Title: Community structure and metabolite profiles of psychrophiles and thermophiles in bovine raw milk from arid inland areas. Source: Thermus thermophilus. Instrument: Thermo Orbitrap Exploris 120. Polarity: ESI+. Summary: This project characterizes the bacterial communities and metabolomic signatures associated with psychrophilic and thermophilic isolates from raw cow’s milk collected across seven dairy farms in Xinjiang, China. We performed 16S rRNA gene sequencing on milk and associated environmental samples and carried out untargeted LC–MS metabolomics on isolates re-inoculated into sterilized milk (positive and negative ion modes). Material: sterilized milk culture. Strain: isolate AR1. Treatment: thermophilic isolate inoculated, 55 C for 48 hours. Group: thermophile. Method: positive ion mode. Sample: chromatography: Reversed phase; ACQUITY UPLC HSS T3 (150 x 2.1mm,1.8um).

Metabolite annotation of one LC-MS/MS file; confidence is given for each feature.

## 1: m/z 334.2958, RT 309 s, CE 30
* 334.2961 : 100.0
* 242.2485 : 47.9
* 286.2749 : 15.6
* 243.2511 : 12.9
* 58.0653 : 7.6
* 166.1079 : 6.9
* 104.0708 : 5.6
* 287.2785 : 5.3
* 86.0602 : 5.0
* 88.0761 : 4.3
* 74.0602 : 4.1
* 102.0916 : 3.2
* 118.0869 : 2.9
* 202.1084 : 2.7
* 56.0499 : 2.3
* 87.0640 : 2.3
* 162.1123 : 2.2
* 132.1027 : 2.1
Ion C18H40NO4+, likely [M+H]+ of C18H39NO4; structure open. Class: Organonitrogen compounds. (p = 0.92).
Annotated peaks: m/z 56.0499 C3H6N+; m/z 58.0653 C3H8N+; m/z 74.0602 C3H8NO+; m/z 86.0602 C4H8NO+; m/z 88.0761 C4H10NO+; m/z 102.0916 C5H12NO+; m/z 104.0708 C4H10NO2+; m/z 118.0869 C5H12NO2+; m/z 132.1027 C6H14NO2+; m/z 162.1123 C7H16NO3+; m/z 166.1079 C6H16NO4+; m/z 242.2485 C15H32NO+; m/z 286.2749 C17H36NO2+; m/z 334.2961 precursor
Chance of each structure for C18H39NO4 [M+H]+: CCCCCCCCCCCC[N+]([O-])(CCO)CCOCCO (in silico): 12%; 3-[2,3-dihydroxypropyl(dodecyl)amino]propane-1,2-diol, CCCCCCCCCCCCN(CC(O)CO)CC(O)CO: 11%; other: 77%

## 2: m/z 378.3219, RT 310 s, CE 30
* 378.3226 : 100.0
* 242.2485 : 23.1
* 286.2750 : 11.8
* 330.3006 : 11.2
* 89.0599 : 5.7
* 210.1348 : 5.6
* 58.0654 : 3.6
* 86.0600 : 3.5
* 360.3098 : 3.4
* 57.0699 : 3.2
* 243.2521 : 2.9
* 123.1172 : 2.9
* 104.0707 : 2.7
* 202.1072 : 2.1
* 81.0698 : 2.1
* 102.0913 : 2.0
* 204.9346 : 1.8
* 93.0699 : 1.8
Best ion formula, uncertain: C20H44NO5+. (p = 0.88).
Annotated peaks: m/z 57.0699 C4H9+; m/z 58.0654 C3H8N+; m/z 81.0698 C6H9+; m/z 86.0600 C4H8NO+; m/z 93.0699 C7H9+; m/z 102.0913 C5H12NO+; m/z 104.0707 C4H10NO2+; m/z 123.1172 C9H15+; m/z 210.1348 C8H20NO5+; m/z 242.2485 C15H32NO+; m/z 286.2750 C17H36NO2+; m/z 330.3006 C19H40NO3+; m/z 378.3226 precursor

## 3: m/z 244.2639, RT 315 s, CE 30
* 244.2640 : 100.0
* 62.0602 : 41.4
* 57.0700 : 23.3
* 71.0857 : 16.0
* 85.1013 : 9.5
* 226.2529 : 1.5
Ion C15H34NO+, likely [M+H]+ of C15H33NO; structure open. (p = 0.99).
Annotated peaks: m/z 57.0700 C4H9+; m/z 62.0602 C2H8NO+; m/z 71.0857 C5H11+; m/z 85.1013 C6H13+; m/z 244.2640 precursor

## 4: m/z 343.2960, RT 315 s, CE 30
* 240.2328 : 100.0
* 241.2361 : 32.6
Ion formula C19H39N2O3+; adduct and structure open. Class: Carboxylic acids and derivatives. (p = 1.00).
Annotated peaks: m/z 240.2328 C15H30NO+

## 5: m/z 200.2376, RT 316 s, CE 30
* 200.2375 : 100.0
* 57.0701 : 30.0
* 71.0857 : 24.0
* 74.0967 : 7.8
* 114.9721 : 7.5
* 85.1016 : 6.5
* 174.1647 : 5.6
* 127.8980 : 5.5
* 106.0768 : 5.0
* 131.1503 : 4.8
Ion formula C13H30N+; adduct and structure open. Class: Organonitrogen compounds. (p = 1.00).
Annotated peaks: m/z 57.0701 C4H9+; m/z 71.0857 C5H11+; m/z 74.0967 C4H12N+; m/z 85.1016 C6H13+; m/z 200.2375 precursor

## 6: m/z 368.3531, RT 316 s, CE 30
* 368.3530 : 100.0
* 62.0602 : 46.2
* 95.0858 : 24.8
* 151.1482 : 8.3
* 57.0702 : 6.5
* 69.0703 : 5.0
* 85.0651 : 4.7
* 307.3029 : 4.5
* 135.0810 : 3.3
Level 3: NAE 21:1 | C23H45NO2 | [M+H]+.
Annotated peaks: m/z 57.0702 C4H9+; m/z 62.0602 C2H8NO+; m/z 69.0703 C5H9+; m/z 85.0651 C5H9O+; m/z 95.0858 C7H11+; m/z 135.0810 C9H11O+; m/z 151.1482 C11H19+; m/z 368.3530 precursor

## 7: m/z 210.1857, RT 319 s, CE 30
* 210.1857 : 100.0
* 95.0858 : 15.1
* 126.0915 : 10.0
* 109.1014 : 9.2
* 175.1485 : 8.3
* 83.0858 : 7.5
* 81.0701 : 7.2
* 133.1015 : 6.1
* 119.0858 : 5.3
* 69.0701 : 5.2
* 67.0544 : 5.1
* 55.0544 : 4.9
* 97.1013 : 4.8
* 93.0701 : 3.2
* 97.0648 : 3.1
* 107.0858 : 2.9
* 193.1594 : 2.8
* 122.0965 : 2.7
Ion formula C13H24NO+; adduct and structure open. (p = 1.00).
Annotated peaks: m/z 55.0544 C4H7+; m/z 67.0544 C5H7+; m/z 69.0701 C5H9+; m/z 81.0701 C6H9+; m/z 83.0858 C6H11+; m/z 93.0701 C7H9+; m/z 95.0858 C7H11+; m/z 97.0648 C6H9O+; m/z 97.1013 C7H13+; m/z 107.0858 C8H11+; m/z 109.1014 C8H13+; m/z 122.0965 C8H12N+; m/z 126.0915 C7H12NO+; m/z 133.1015 C10H13+; m/z 175.1485 C13H19+; m/z 193.1594 C13H21O+; m/z 210.1857 precursor

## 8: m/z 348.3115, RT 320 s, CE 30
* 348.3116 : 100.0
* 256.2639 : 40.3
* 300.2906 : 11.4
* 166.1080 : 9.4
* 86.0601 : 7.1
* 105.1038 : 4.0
Ion formula C19H42NO4+; adduct and structure open. Class: Organonitrogen compounds. (p = 0.96).
Annotated peaks: m/z 86.0601 C4H8NO+; m/z 166.1080 C6H16NO4+; m/z 256.2639 C16H34NO+; m/z 300.2906 C18H38NO2+; m/z 348.3116 precursor

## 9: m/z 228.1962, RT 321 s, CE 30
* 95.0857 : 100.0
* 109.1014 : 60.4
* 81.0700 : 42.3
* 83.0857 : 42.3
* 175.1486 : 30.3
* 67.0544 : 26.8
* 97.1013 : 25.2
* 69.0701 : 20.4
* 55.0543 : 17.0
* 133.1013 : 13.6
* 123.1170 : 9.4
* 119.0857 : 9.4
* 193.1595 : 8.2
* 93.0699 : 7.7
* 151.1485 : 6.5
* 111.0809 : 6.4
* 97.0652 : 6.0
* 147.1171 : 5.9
Ion formula C13H26NO2+; adduct and structure open. Class: Fatty Acyls. (p = 1.00).
Annotated peaks: m/z 55.0543 C4H7+; m/z 67.0544 C5H7+; m/z 69.0701 C5H9+; m/z 81.0700 C6H9+; m/z 83.0857 C6H11+; m/z 93.0699 C7H9+; m/z 95.0857 C7H11+; m/z 97.0652 C6H9O+; m/z 97.1013 C7H13+; m/z 109.1014 C8H13+; m/z 111.0809 C7H11O+; m/z 119.0857 C9H11+; m/z 123.1170 C9H15+; m/z 133.1013 C10H13+; m/z 147.1171 C11H15+; m/z 151.1485 C11H19+; m/z 175.1486 C13H19+; m/z 193.1595 C13H21O+

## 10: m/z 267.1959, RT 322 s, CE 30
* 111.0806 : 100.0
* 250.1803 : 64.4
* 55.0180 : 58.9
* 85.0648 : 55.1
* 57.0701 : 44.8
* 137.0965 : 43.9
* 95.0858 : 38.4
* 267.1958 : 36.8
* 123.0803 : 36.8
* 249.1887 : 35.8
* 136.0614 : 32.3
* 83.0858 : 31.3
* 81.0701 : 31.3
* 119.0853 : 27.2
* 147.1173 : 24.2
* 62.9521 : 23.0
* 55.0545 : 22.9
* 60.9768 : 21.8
Ion formula C16H27O3+; adduct and structure open. (p = 0.99).
Annotated peaks: m/z 55.0180 C3H3O+; m/z 55.0545 C4H7+; m/z 57.0701 C4H9+; m/z 81.0701 C6H9+; m/z 83.0858 C6H11+; m/z 85.0648 C5H9O+; m/z 95.0858 C7H11+; m/z 111.0806 C7H11O+; m/z 119.0853 C9H11+; m/z 123.0803 C8H11O+; m/z 137.0965 C9H13O+; m/z 147.1173 C11H15+; m/z 267.1958 precursor
Chance of each structure for C16H26O3 [M+H]+: 5-Butyl-2-furanoctanoic acid, CCCCc1ccc(CCCCCCCC(=O)O)o1: 12%; 3,4-Dimethyl-5-propyl-2-furanheptanoic acid, CCCc1oc(CCCCCCC(=O)O)c(C)c1C: 7%; 9-(5-ethyl-3-methylfuran-2-yl)nonanoic acid, CCc1cc(C)c(CCCCCCCCC(=O)O)o1: 5%; other: 76%

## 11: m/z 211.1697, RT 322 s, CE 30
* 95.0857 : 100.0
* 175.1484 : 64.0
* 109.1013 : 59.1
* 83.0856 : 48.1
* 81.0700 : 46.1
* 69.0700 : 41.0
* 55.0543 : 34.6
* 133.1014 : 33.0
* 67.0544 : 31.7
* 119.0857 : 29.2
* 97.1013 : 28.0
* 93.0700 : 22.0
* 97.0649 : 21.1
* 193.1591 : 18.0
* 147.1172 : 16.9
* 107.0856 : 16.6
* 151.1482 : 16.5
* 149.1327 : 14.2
Ion formula C13H23O2+; adduct and structure open. (p = 1.00).
Annotated peaks: m/z 55.0543 C4H7+; m/z 67.0544 C5H7+; m/z 69.0700 C5H9+; m/z 81.0700 C6H9+; m/z 83.0856 C6H11+; m/z 93.0700 C7H9+; m/z 95.0857 C7H11+; m/z 97.0649 C6H9O+; m/z 97.1013 C7H13+; m/z 107.0856 C8H11+; m/z 109.1013 C8H13+; m/z 133.1014 C10H13+; m/z 147.1172 C11H15+; m/z 149.1327 C11H17+; m/z 151.1482 C11H19+; m/z 175.1484 C13H19+; m/z 193.1591 C13H21O+

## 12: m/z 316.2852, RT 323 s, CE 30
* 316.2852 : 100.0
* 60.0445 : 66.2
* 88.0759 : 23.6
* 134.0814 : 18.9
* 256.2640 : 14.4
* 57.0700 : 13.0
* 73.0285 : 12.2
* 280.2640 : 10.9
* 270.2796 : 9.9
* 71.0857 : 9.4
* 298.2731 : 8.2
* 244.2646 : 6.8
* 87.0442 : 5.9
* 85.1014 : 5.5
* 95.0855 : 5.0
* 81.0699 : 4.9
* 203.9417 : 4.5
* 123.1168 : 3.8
Ion C18H38NO3+, likely [M+H]+ of C18H37NO3; structure open. (p = 0.78).
Annotated peaks: m/z 57.0700 C4H9+; m/z 60.0445 C2H6NO+; m/z 71.0857 C5H11+; m/z 73.0285 C3H5O2+; m/z 81.0699 C6H9+; m/z 85.1014 C6H13+; m/z 87.0442 C4H7O2+; m/z 88.0759 C4H10NO+; m/z 95.0855 C7H11+; m/z 123.1168 C9H15+; m/z 134.0814 C5H12NO3+; m/z 244.2646 C15H34NO+; m/z 256.2640 C16H34NO+; m/z 270.2796 C17H36NO+; m/z 280.2640 C18H34NO+; m/z 316.2852 precursor

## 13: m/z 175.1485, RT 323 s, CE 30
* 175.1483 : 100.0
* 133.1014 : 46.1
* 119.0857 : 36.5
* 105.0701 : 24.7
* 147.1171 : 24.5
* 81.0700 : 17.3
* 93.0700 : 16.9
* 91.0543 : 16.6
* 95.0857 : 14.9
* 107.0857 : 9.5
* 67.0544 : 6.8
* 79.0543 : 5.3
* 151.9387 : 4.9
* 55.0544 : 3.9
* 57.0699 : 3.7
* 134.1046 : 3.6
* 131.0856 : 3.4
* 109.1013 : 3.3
Ion formula C13H19+; adduct and structure open. Possibly formed in the source. (p = 1.00).
Annotated peaks: m/z 55.0544 C4H7+; m/z 57.0699 C4H9+; m/z 67.0544 C5H7+; m/z 79.0543 C6H7+; m/z 81.0700 C6H9+; m/z 91.0543 C7H7+; m/z 93.0700 C7H9+; m/z 95.0857 C7H11+; m/z 105.0701 C8H9+; m/z 107.0857 C8H11+; m/z 109.1013 C8H13+; m/z 119.0857 C9H11+; m/z 131.0856 C10H11+; m/z 133.1014 C10H13+; m/z 147.1171 C11H15+; m/z 175.1483 precursor

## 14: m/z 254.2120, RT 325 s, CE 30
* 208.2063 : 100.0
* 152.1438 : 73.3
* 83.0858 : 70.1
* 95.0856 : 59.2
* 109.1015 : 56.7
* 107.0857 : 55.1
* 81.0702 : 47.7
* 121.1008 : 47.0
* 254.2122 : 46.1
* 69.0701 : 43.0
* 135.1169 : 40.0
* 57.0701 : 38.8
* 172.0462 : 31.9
Ion formula C15H28NO2+; adduct and structure open. (p = 1.00).
Annotated peaks: m/z 57.0701 C4H9+; m/z 69.0701 C5H9+; m/z 81.0702 C6H9+; m/z 83.0858 C6H11+; m/z 95.0856 C7H11+; m/z 107.0857 C8H11+; m/z 109.1015 C8H13+; m/z 121.1008 C9H13+; m/z 135.1169 C10H15+; m/z 152.1438 C10H18N+; m/z 208.2063 C14H26N+; m/z 254.2122 precursor

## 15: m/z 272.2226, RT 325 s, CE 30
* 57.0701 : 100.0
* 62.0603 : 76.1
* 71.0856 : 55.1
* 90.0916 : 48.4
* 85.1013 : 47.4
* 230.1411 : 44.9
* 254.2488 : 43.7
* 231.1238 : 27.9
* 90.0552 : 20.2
Ion C15H30NO3+, likely [M+H]+ of C15H29NO3; structure open. (p = 0.92).
Annotated peaks: m/z 57.0701 C4H9+; m/z 62.0603 C2H8NO+; m/z 71.0856 C5H11+; m/z 85.1013 C6H13+; m/z 90.0552 C3H8NO2+; m/z 90.0916 C4H12NO+

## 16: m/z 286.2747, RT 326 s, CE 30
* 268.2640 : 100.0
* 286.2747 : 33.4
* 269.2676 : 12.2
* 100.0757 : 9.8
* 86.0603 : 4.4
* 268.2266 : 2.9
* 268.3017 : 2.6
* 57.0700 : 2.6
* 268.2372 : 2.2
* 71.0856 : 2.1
Ion C17H36NO2+, likely [M+H]+ of C17H35NO2; structure open. (p = 0.88).
Annotated peaks: m/z 86.0603 C4H8NO+; m/z 100.0757 C5H10NO+; m/z 268.2640 C17H34NO+; m/z 286.2747 precursor

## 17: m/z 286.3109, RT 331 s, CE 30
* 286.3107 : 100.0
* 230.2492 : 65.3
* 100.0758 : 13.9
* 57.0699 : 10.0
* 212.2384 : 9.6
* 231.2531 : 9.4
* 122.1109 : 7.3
Ion formula C18H40NO+; adduct and structure open. (p = 0.99).
Annotated peaks: m/z 57.0699 C4H9+; m/z 212.2384 C14H30N+; m/z 230.2492 C14H32NO+; m/z 286.3107 precursor

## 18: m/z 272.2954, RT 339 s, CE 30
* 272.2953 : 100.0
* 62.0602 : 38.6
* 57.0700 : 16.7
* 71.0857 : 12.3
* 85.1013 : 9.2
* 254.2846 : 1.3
Ion C17H38NO+, likely [M+H]+ of C17H37NO; structure open. (p = 0.99).
Annotated peaks: m/z 57.0700 C4H9+; m/z 62.0602 C2H8NO+; m/z 71.0857 C5H11+; m/z 85.1013 C6H13+; m/z 272.2953 precursor
Chance of each structure for C17H37NO [M+H]+: CCCCCCCCCCCCCC(C)NCCO (in silico): 12%; 2-pentadecoxyethanamine, CCCCCCCCCCCCCCCOCCN: 10%; other: 78%

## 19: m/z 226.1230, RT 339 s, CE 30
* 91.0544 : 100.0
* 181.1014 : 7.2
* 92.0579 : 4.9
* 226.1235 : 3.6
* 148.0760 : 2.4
Ion formula C15H16NO+; adduct and structure open. (p = 1.00).
Annotated peaks: m/z 91.0544 C7H7+; m/z 181.1014 C14H13+; m/z 226.1235 precursor

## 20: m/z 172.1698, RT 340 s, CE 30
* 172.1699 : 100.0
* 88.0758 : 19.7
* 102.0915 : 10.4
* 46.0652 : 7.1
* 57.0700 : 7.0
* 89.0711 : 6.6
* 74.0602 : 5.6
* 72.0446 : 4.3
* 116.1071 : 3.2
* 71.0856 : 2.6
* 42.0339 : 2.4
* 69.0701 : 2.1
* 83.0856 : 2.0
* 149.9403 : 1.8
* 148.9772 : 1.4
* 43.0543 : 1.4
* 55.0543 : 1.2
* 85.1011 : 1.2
Ion C10H22NO+, likely [M+H]+ of C10H21NO; structure open. (p = 0.99).
Annotated peaks: m/z 42.0339 C2H4N+; m/z 43.0543 C3H7+; m/z 46.0652 C2H8N+; m/z 55.0543 C4H7+; m/z 57.0700 C4H9+; m/z 69.0701 C5H9+; m/z 71.0856 C5H11+; m/z 72.0446 C3H6NO+; m/z 74.0602 C3H8NO+; m/z 83.0856 C6H11+; m/z 85.1011 C6H13+; m/z 88.0758 C4H10NO+; m/z 102.0915 C5H12NO+; m/z 116.1071 C6H14NO+; m/z 172.1699 precursor
Chance of each structure for C10H21NO [M+H]+: Decanamide, CCCCCCCCCC(N)=O: 35%; other: 65%

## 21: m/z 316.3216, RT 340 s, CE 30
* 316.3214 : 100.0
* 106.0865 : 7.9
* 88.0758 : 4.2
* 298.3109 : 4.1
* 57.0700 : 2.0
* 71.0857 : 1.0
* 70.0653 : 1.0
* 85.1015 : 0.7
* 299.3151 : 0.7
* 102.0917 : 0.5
Ion formula C19H42NO2+; adduct and structure open. (p = 1.00).
Annotated peaks: m/z 57.0700 C4H9+; m/z 71.0857 C5H11+; m/z 85.1015 C6H13+; m/z 298.3109 C19H40NO+; m/z 316.3214 precursor

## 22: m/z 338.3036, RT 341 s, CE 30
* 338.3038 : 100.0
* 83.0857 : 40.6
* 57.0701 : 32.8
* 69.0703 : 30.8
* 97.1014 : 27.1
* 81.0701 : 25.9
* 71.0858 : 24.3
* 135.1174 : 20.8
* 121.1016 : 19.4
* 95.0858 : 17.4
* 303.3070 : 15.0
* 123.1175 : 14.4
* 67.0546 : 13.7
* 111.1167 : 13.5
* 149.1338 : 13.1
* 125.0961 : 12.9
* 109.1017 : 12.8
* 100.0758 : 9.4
Ion formula C19H41NNaO2+; adduct and structure open. This ion alone may not settle the call. (p = 0.98).
Annotated peaks: m/z 57.0701 C4H9+; m/z 67.0546 C5H7+; m/z 69.0703 C5H9+; m/z 71.0858 C5H11+; m/z 81.0701 C6H9+; m/z 83.0857 C6H11+; m/z 95.0858 C7H11+; m/z 97.1014 C7H13+; m/z 100.0758 C5H10NO+; m/z 109.1017 C8H13+; m/z 111.1167 C8H15+; m/z 121.1016 C9H13+; m/z 123.1175 C9H15+; m/z 125.0961 C8H13O+; m/z 135.1174 C10H15+; m/z 338.3038 precursor

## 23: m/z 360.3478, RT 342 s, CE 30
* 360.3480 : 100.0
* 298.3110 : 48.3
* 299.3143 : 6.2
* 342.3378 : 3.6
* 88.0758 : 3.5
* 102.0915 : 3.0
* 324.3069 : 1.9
Ion C21H46NO3+, likely [M+H]+ of C21H45NO3; structure open. (p = 0.88).
Annotated peaks: m/z 88.0758 C4H10NO+; m/z 102.0915 C5H12NO+; m/z 298.3110 C19H40NO+; m/z 342.3378 C21H44NO2+; m/z 360.3480 precursor
Chance of each structure for C21H45NO3 [M+H]+: CCCCCCCCCCCCCCCN(CCO)CCOCCO (in silico): 21%; other: 79%

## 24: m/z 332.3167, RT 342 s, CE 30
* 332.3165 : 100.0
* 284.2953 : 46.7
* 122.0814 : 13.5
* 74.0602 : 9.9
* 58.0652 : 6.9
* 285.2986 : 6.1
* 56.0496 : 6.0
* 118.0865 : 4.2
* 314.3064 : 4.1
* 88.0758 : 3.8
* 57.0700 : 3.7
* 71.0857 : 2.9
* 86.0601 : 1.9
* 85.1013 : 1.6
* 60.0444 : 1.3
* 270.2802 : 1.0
Ion formula C19H42NO3+; adduct and structure open. Class: Organonitrogen compounds. (p = 0.97).
Annotated peaks: m/z 56.0496 C3H6N+; m/z 57.0700 C4H9+; m/z 58.0652 C3H8N+; m/z 71.0857 C5H11+; m/z 74.0602 C3H8NO+; m/z 86.0601 C4H8NO+; m/z 88.0758 C4H10NO+; m/z 118.0865 C5H12NO2+; m/z 122.0814 C4H12NO3+; m/z 284.2953 C18H38NO+; m/z 314.3064 C19H40NO2+; m/z 332.3165 precursor
Chance of each structure for C19H42NO3 [M]+: CCCCCCCCCCCCCCC[N+](O)(CCO)CCO (in silico): 14%; other: 86%

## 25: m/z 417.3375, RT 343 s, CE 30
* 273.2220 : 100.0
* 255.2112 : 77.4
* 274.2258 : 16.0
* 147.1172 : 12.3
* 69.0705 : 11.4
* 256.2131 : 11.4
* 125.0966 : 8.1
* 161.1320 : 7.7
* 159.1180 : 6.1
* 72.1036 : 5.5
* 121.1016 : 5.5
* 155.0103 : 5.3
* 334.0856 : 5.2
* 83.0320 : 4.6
[M+H]+ of C27H44O3. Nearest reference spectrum Tigogenin, CC1CCC2(OC1)OC1CC3C4CCC5CC(O)CCC5(C)C4CCC3(C)C1C2C; the fit is partial, so an isomer is as likely. Belongs to Lipids and lipid-like molecules > Prenol lipids.
Annotated peaks: m/z 69.0705 C5H9+; m/z 121.1016 C9H13+; m/z 125.0966 C8H13O+; m/z 147.1172 C11H15+; m/z 159.1180 C12H15+; m/z 161.1320 C12H17+; m/z 255.2112 C19H27+; m/z 273.2220 C19H29O+

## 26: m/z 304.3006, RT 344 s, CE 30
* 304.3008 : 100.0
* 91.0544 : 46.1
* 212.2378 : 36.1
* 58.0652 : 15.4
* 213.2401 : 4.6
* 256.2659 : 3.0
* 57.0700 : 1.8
Ion formula C21H38N+; adduct and structure open. Class: Benzene and substituted derivatives. (p = 1.00).
Annotated peaks: m/z 58.0652 C3H8N+; m/z 91.0544 C7H7+; m/z 212.2378 C14H30N+; m/z 304.3008 precursor

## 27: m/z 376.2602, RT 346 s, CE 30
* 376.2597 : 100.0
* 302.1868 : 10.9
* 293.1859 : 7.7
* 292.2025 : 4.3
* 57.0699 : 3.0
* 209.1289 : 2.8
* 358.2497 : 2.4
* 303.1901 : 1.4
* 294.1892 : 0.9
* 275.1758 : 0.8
Ion formula C21H34N3O3+; adduct and structure open. Class: Benzene and substituted derivatives. (p = 0.93).
Annotated peaks: m/z 57.0699 C4H9+; m/z 209.1289 C11H17N2O2+; m/z 275.1758 C16H23N2O2+; m/z 292.2025 C16H26N3O2+; m/z 293.1859 C16H25N2O3+; m/z 302.1868 C17H24N3O2+; m/z 358.2497 C21H32N3O2+; m/z 376.2597 precursor

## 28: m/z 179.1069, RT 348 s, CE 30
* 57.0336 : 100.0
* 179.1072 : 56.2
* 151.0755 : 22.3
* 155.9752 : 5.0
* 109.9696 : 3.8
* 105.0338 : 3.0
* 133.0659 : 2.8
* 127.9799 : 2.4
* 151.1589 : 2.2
Ion C11H15O2+, likely [M+H]+ of C11H14O2; structure open. (p = 0.96).
Annotated peaks: m/z 57.0336 C3H5O+; m/z 151.0755 C9H11O2+; m/z 179.1072 precursor
Chance of each structure for C11H14O2 [M+H]+: 1-(4-ethoxyphenyl)propan-1-one, CCOc1ccc(C(=O)CC)cc1: 19%; 5-phenylvaleric acid, O=C(O)CCCCc1ccccc1: 5%; other: 76%

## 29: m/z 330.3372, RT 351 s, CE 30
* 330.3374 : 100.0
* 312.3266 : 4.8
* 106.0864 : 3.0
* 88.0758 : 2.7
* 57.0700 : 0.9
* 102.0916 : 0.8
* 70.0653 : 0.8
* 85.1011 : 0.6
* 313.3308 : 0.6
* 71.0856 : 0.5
Ion formula C20H44NO2+; adduct and structure open. Possibly formed in the source. (p = 1.00).
Annotated peaks: m/z 57.0700 C4H9+; m/z 71.0856 C5H11+; m/z 85.1011 C6H13+; m/z 312.3266 C20H42NO+; m/z 330.3374 precursor
